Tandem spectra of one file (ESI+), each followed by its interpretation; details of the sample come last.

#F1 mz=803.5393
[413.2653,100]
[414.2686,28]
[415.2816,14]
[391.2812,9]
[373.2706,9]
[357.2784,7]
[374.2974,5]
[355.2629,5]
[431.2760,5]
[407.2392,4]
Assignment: The ion is C48H76NaO8+. Likely class: Steroids and steroid derivatives. Retention 353 s.
Assigned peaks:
- 373.2706 = C22H38NaO3+
- 391.2812 = C22H40NaO4+
- 413.2653 = C24H38NaO4+
- 415.2816 = C24H40NaO4+

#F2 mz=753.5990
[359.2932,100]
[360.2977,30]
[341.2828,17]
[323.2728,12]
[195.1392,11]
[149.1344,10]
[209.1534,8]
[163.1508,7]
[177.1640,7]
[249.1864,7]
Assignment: The ion is C48H81O6+. Retention 433 s.
Assigned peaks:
- 177.1640 = C13H21+
- 195.1392 = C12H19O2+
- 209.1534 = C13H21O2+
- 249.1864 = C16H25O2+
- 323.2728 = C24H35+
- 341.2828 = C24H37O+
- 359.2932 = C24H39O2+

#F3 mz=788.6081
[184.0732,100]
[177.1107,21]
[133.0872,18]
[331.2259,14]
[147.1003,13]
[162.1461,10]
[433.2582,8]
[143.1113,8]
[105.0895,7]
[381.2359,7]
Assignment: Fragments are those of a phosphatidylcholine. Mass fits PC 36:1, C44H86NO8P, as [M+H]+. Retention 488 s.
Assigned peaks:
- 184.0732 = C5H15NO4P+
- 331.2259 = C21H31O3+

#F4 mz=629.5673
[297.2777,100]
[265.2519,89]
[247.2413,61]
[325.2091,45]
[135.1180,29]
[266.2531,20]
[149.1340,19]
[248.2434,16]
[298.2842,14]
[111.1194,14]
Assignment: The ion is C38H77O6+. Likely class: Fatty Acyls. Retention 507 s.
Assigned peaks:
- 135.1180 = C10H15+
- 247.2413 = C18H31+
- 265.2519 = C18H33O+
- 297.2777 = C19H37O2+

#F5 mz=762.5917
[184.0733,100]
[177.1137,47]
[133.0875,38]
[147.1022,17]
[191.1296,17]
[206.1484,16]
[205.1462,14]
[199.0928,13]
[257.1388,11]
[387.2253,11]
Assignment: phosphatidylcholine; PC 34:0; C42H84NO8P; [M+H]+. Retention 522 s.
Assigned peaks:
- 147.1022 = C7H15O3+
- 184.0733 = C5H15NO4P+
- 191.1296 = C9H19O4+
- 205.1462 = C13H19NO+•
- 257.1388 = C13H21O5+

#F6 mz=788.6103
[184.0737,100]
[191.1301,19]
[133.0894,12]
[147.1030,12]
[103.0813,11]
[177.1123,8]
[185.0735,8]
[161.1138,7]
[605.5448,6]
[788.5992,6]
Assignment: phosphatidylcholine; PC 36:1; C44H86NO8P; [M+H]+. Retention 525 s.
Assigned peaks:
- 133.0894 = C9H11N+•
- 147.1030 = C7H15O3+
- 184.0737 = C5H15NO4P+
- 191.1301 = C12H17NO+•

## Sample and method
Sample origin: Mus musculus
Instrument: maXis 4G
Treatment: phenylalanocholic, leucocholic and tyrosocholic acid gavage
Time: time point 1
Material: feces
Extract: methanol-water (7:3)
Dataset: Bile acids gavage experiment
